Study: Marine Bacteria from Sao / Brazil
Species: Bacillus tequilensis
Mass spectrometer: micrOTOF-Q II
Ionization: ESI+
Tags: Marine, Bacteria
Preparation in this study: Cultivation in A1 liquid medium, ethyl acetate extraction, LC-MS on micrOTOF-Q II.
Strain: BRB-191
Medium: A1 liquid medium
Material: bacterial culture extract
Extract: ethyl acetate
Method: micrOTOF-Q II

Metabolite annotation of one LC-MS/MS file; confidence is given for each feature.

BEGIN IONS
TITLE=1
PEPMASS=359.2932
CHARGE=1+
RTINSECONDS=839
91.051 5
95.080 3
105.067 16
107.084 7 C8H11+
119.084 7 C9H11+
121.103 3
323.278 7
341.284 100 C24H37O+ (H2O lost)
342.288 27
359.294 12 precursor
END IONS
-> Composition C24H39O2+; not identified further.

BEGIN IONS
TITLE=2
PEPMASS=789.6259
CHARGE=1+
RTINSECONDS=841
105.070 3
323.273 15 C24H35+
324.277 5
341.284 100 C24H37O+
342.287 37
343.290 5
359.295 98 C24H39O2+
360.298 42
361.303 4
377.302 12 C24H41O3+
378.306 6
END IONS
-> Tentative composition C48H85O8+. Class: Steroids and steroid derivatives.
Possible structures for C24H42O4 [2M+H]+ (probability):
  5beta-Cholane-3alpha,7alpha,12alpha,24-tetrol, CC(CCCO)C1CCC2C3C(O)CC4CC(O)CCC4(C)C3CC(O)C12C (0.19)
  CC(O)CC(C)C1CCC2C3C(O)CC4CC(O)CCC4(C)C3CC(O)C12C (0.03)
  not listed (0.78)

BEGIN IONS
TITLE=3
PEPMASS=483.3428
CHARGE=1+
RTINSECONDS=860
105.067 6
119.084 3
337.252 21 C24H33O+
338.255 5
412.285 100 C26H38NO3+ (H9NO3 lost)
413.287 24
414.289 4
430.295 53 C26H40NO4+ (2 H2O + NH3 lost)
431.296 14
448.302 14 C26H42NO5+ (H2O + NH3 lost)
449.311 3
466.319 9
END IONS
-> [M+NH4]+ of C26H43NO6: glycocholic acid, CC(CCC(=O)NCC(=O)O)C1CCC2C3C(O)CC4CC(O)CCC4(C)C3CC(O)C12C, or an isomer much like it. Class: Steroids and steroid derivatives.
Possible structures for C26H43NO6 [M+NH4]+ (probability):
  glycocholic acid, CC(CCC(=O)NCC(=O)O)C1CCC2C3C(O)CC4CC(O)CCC4(C)C3CC(O)C12C (0.36)
  CC(CCC(=O)NCC(=O)O)C1CCC2C3(O)CCC4CC(O)CCC4(C)C3CC(O)C12C (0.15)
  glycohyocholic acid, CC(CCC(=O)NCC(=O)O)C1CCC2C3C(O)C(O)C4CC(O)CCC4(C)C3CCC12C (0.13)
  CC(CCC(=O)NCC(=O)O)C1CCC2C3CC(O)C4CC(O)CCC4(C)C3CC(O)C12C (0.12)
  not listed (0.24)

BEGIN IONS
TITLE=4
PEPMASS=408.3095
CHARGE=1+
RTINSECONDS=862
91.047 4
95.082 3
100.071 5
105.066 4
110.059 14 C6H8NO+
119.085 3
131.085 4
266.091 3
274.073 3
319.239 18 C24H31+ (H11NO4 lost)
337.254 42 C24H33O+ (H9NO3 lost)
338.255 13
354.278 100 C24H36NO+ (3 H2O lost)
355.281 32
372.291 13 C24H38NO2+ (2 H2O lost)
373.283 4
389.212 4
406.205 4
408.309 28 precursor
END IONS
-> C24H42NO4+; most likely C24H41NO4 as [M+H]+. No structure assigned. Class: Steroids and steroid derivatives.
Possible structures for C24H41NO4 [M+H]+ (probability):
  CC(CCC(N)=O)C1CCC2C3C(O)CC4CC(O)CCC4(C)C3CC(O)C12C (0.19)
  CC(CCC(N)=O)C1CCC2C3C(O)C(O)C4CC(O)CCC4(C)C3CCC12C (in silico) (0.03)
  not listed (0.78)

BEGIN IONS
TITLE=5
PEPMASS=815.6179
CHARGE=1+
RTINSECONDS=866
100.074 5 C5H10NO+
319.244 11 C17H35O5+
320.239 5 C16H34NO5+
337.253 33
338.257 24
354.279 61 C24H36NO+
355.280 34 C21H39O4+
356.282 6
372.290 27 C24H38NO2+
373.293 21 C21H41O5+
390.300 17 C24H40NO3+
391.306 8
408.311 100 C24H42NO4+
409.315 60
410.314 11
815.616 10 precursor
END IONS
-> Composition C48H83N2O8+; not identified further.

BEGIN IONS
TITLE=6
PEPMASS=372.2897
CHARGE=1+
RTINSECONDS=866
95.081 4
96.041 4
100.075 11 C5H10NO+
103.052 4
105.068 15 C8H9+
106.063 5
107.089 3
118.060 4
119.085 6 C9H11+
144.070 4
270.250 7
287.146 3
295.219 5
299.228 4
317.251 4
319.246 26
320.244 6
337.252 52 C24H33O+ (H2O + NH3 lost)
338.261 17
353.226 4
354.277 100 C24H36NO+ (H2O lost)
355.143 7
355.285 27
END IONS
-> Composition C24H38NO2+; not identified further. Class: Steroids and steroid derivatives. May be an in-source fragment of 5.

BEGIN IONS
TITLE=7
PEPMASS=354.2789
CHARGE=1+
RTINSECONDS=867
91.055 12 C7H7+
92.063 6
96.090 5
100.069 13
103.051 9
105.070 23 C8H9+
106.073 9
107.079 5
119.080 12
121.020 6
126.089 6
130.059 9
133.107 8
157.111 6
269.196 6
277.199 6
295.226 9
298.160 6
308.139 6
309.267 6
319.123 5
319.265 13
336.090 17
336.281 7
337.112 7
337.251 78 C24H33O+ (NH3 lost)
338.251 20
354.276 100 precursor
END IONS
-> Composition C24H36NO+; not identified further. This ion alone may not settle the call.

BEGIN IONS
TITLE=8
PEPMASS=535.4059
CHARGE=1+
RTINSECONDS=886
93.072 3
105.064 10 C3H9N2O2+
130.041 14
147.120 3
290.183 4
293.212 3
311.151 3
337.252 8
357.139 3
380.327 3
479.361 14
480.361 5
481.377 100 C31H49N2O2+ (3 H2O lost)
482.381 22
483.368 5
497.380 17
498.382 9
499.392 89 C31H51N2O3+ (2 H2O lost)
500.397 22
501.398 4
515.210 4
515.381 9
516.385 9
517.393 37 C31H53N2O4+ (H2O lost)
518.411 6
519.396 3
533.387 22
535.400 38
END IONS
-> C31H55N2O5+; most likely C31H54N2O5 as [M+H]+. No structure assigned. Class: Steroids and steroid derivatives.
Possible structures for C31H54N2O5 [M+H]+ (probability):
  N-acetyl-cadaverine-CA, CC(=O)NCCCCCNC(=O)CCC(C)C1CCC2C3C(O)CC4CC(O)CCC4(C)C3CC(O)C12C (in silico) (0.10)
  CC(=O)NCCCCCNC(=O)CCC(C)C1CCC2C3C(O)C(O)C4CC(O)CCC4(C)C3CCC12C (in silico) (0.04)
  not listed (0.86)

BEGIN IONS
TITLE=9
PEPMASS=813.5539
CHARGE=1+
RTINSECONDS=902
121.104 3
271.167 12 C18H23O2+
272.167 5
285.188 4
297.193 4
298.186 5
317.227 10 C24H29+
318.231 6
335.233 37 C24H31O+
336.240 16
337.240 3
353.249 92
354.253 52
355.256 12
371.258 33 C24H35O3+
372.262 25
373.276 4
389.269 100 C24H37O4+
390.274 52
391.274 10
407.278 6 C24H39O5+
408.283 4
796.541 9
797.547 3
813.550 7 precursor
END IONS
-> Composition C48H77O10+; not identified further. Class: Steroids and steroid derivatives.

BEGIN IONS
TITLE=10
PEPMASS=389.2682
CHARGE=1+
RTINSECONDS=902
95.080 5
105.069 17 C8H9+
107.083 5
119.085 7 C9H11+
131.084 4
133.097 4
143.085 3
271.170 10 C18H23O2+
297.183 4
311.205 4
317.227 14 C24H29+ (H8O4 lost)
318.227 4
325.254 5 C23H33O+ (CH2O2 + H2O lost)
335.238 48 C24H31O+ (3 H2O lost)
336.240 11
353.247 100 C24H33O2+ (2 H2O lost)
354.250 26
371.257 43 C24H35O3+ (H2O lost)
372.261 10
389.267 14 precursor
END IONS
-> Composition C24H37O4+; not identified further. Class: Steroids and steroid derivatives.

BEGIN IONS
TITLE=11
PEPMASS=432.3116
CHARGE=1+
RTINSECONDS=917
105.064 7
108.083 6
109.096 6
111.080 5 C7H11O+
119.087 8 C9H11+
130.070 4
131.084 5 C10H11+
146.064 4
175.107 4
250.128 4
262.131 6
269.095 6
274.112 4
293.111 5
294.119 5
315.150 4
320.137 4
321.256 9 C24H33+
339.274 16
355.165 7
357.280 7 C24H37O2+ (C2H5NO2 lost)
404.176 5
413.120 5
413.259 4
414.297 100 C26H40NO3+ (H2O lost)
415.308 31
416.291 5
430.237 4
END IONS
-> Composition C26H42NO4+; not identified further.

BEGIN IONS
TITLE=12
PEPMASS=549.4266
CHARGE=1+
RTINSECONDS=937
105.069 5 C8H9+
106.069 6
142.121 6 C8H16NO+
266.127 3
295.214 4
337.262 8
358.134 3
371.136 3
406.219 3
408.194 4
409.180 4
415.292 3
495.395 100 C32H51N2O2+ (3 H2O lost)
496.397 39
497.388 10 C28H53N2O5+ (C4H4 lost)
513.406 79 C32H53N2O3+ (2 H2O lost)
514.404 22
515.419 5
516.395 4
531.191 5
531.417 31 C32H55N2O4+ (H2O lost)
532.236 4
532.403 7
533.393 6 C31H53N2O5+ (CH4 lost)
547.249 3
549.424 35 precursor
END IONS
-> Best formula C32H56N2O5 as [M+H]+; not identified further.

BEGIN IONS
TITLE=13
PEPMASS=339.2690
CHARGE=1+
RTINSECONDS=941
105.070 8 C8H9+
115.051 2
117.065 3
119.084 6 C9H11+
128.062 11
129.069 4 C10H9+
130.078 2
131.087 3
142.076 5
143.087 7
144.096 2
145.100 4 C11H13+
154.077 3
155.080 4
169.105 6
251.177 7 C19H23+ (C5H12O lost)
257.190 12 C18H25O+ (C6H10 lost)
258.193 3
265.194 3 C20H25+ (C4H10O lost)
269.190 4 C19H25O+ (C5H10 lost)
271.202 13 C19H27O+ (C5H8 lost)
283.207 20 C20H27O+ (C4H8 lost)
284.210 3
297.223 11 C21H29O+ (C3H6 lost)
298.219 4
321.257 17 C24H33+ (H2O lost)
322.264 5
339.268 100 precursor
END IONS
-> Tentative composition C24H35O+.

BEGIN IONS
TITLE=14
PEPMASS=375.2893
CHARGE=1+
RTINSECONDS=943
91.051 4
95.081 6
105.069 14 C8H9+
107.083 6 C8H11+
109.098 5
117.068 5 C9H9+
119.085 15 C9H11+
121.095 5
128.061 5
129.069 5 C10H9+
131.084 7 C10H11+
133.098 4
143.085 16 C11H11+
145.102 12 C11H13+
155.087 4
157.100 6 C12H13+
169.104 4
257.192 9
271.204 5 C19H27O+
283.206 9
297.225 7
321.258 23 C24H33+ (3 H2O lost)
322.259 4
339.269 100 C24H35O+ (2 H2O lost)
340.272 25
357.277 36 C24H37O2+ (H2O lost)
358.282 9
375.291 25 precursor
END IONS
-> Composition C24H39O3+; not identified further.

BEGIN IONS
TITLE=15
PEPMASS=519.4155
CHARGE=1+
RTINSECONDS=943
105.068 3
128.107 6 C7H14NO+
145.133 4 C7H17N2O+
339.267 3
483.396 100 C31H51N2O2+ (2 H2O lost)
484.398 33
485.402 5
501.404 80 C31H53N2O3+ (H2O lost)
502.407 22
503.412 5
519.413 7 precursor
END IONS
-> C31H55N2O4+; most likely C31H54N2O4 as [M+H]+. No structure assigned. Class: Steroids and steroid derivatives.
Possible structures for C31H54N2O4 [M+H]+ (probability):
  CC(=O)NCCCCCNC(=O)CCC(C)C1CCC2C3CCC4CC(O)CCC4(C)C3CC(O)C12C (in silico) (0.16)
  not listed (0.84)

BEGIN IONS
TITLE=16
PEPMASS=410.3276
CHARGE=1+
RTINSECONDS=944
105.070 8 C8H9+
107.087 4
109.103 4
119.085 5 C9H11+
257.191 5
297.226 3
321.257 11 C24H33+ (H11NO4 lost)
322.262 4
339.269 100 C24H35O+ (H9NO3 lost)
340.271 27
341.277 3
357.280 46 C24H37O2+ (2 H2O + NH3 lost)
358.282 11
375.289 31 C24H39O3+ (H2O + NH3 lost)
376.293 8
END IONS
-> C24H44NO4+; most likely C24H40O4 as [M+NH4]+. No structure assigned. Class: Steroids and steroid derivatives.
Possible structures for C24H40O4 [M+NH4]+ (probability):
  3alpha,7alpha,12alpha-Trihydroxy-5beta-cholan-24-al, CC(CCC=O)C1CCC2C3C(O)CC4CC(O)CCC4(C)C3CC(O)C12C (0.16)
  CC1CCC2(C)C(C1)CC(O)C1C3CCC(C(C)CCC(=O)O)C3C(O)CC12 (0.07)
  CC(CCC(=O)O)C1CCC2C3CCC4CC(O)CCC4(C)C3C(O)CC12C (0.05)
  not listed (0.72)

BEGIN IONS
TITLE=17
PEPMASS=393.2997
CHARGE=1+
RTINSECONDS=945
91.049 6
95.081 3
98.095 8
99.076 4
103.053 3
105.068 18 C8H9+
106.068 3
107.084 5 C8H11+
119.081 5
129.072 3
133.092 4
135.111 4
143.082 5
265.191 6
321.256 9 C24H33+ (H8O4 lost)
339.268 72 C24H35O+ (3 H2O lost)
340.271 28
357.280 100 C24H37O2+ (2 H2O lost)
358.281 26
359.290 4
375.287 20 C24H39O3+ (H2O lost)
376.296 8
393.300 8
END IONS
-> Tentative composition C24H41O4+.

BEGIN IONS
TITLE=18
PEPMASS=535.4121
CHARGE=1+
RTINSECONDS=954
102.088 20
105.068 3
107.088 3
119.086 3
499.390 100 C31H51N2O3+ (2 H2O lost)
500.391 31
501.400 6
517.401 80 C31H53N2O4+ (H2O lost)
518.404 29
519.414 5
END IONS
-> C31H55N2O5+; most likely C31H54N2O5 as [M+H]+. No structure assigned. Class: Steroids and steroid derivatives.
Possible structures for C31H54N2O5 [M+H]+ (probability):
  CC(=O)N(O)CCCCCNC(=O)CCC(C)C1CCC2C3C(O)CC4CC(O)CCC4(C)C3CCC12C (in silico) (0.06)
  CC(=O)N(O)CCCCCNC(=O)CCC(C)C1CCC2C3CCC4CC(O)CCC4(C)C3CC(O)C12C (in silico) (0.05)
  not listed (0.89)

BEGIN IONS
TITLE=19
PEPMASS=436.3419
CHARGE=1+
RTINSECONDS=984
105.069 8 C8H9+
107.085 4
119.085 4 C9H11+
272.200 4
323.274 7 C24H35+
340.294 5
382.311 100 C26H40NO+ (3 H2O lost)
383.314 22
400.320 10 C26H42NO2+ (2 H2O lost)
END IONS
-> Composition C26H46NO4+; not identified further. Class: Steroids and steroid derivatives.

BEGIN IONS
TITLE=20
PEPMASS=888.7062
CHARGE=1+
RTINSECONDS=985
272.190 4
321.118 5
323.281 5
341.303 6 C21H41O3+
382.308 73
383.312 100 C23H43O4+
384.313 21
385.332 9
400.321 17 C26H42NO2+
401.332 26 C22H45N2O4+
402.321 7 C22H44NO5+
418.344 4
419.368 5
436.340 50
437.345 43 C23H49O7+
438.361 14
439.252 4
453.368 39
454.371 45
455.178 7
455.373 13
456.369 9
458.323 18
458.450 7 C28H60NO3+
521.273 4
872.686 47
873.679 43
874.687 26 C51H92N3O8+ (CH2 lost)
END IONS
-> C52H94N3O8+; most likely C26H45NO4 as [2M+NH4]+. No structure assigned. Class: Steroids and steroid derivatives. This ion alone may not settle the call.

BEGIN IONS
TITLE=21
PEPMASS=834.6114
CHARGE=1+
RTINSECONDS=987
337.255 5 C17H37O6+
355.264 100 C24H35O2+
356.267 66
357.269 12
373.274 41 C24H37O3+
374.278 29
375.283 5
391.288 5
392.282 4
426.322 70 C24H44NO5+
427.325 51
428.327 12
429.270 3
431.278 3
800.575 7
801.575 3
817.584 18 C48H81O10+ (NH3 lost)
818.586 49
819.588 19
820.589 3
END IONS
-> Composition C48H84NO10+; not identified further. Class: Steroids and steroid derivatives.

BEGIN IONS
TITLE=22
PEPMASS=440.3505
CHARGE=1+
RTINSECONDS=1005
98.092 16
99.098 1
132.079 1 C9H10N+
280.117 5
281.125 1
298.135 1
364.292 1
380.331 32 C27H42N+ (C2H4O2 lost)
381.335 9
422.205 1
440.351 100 precursor
END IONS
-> C29H46NO2+; most likely C29H45NO2 as [M+H]+. No structure assigned.
Possible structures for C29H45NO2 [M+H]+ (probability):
  CC(=O)OC1CCC2(C)C(=CCC3C2CCC2(C)C3CC3C2C(C)C2CCC(C)CN23)C1 (0.10)
  CC(=O)OC1CC2C3CC=C4CC=CCC4(C)C3CCC2(C)C1C(C)C1CCC(C)CN1 (in silico) (0.03)
  not listed (0.87)
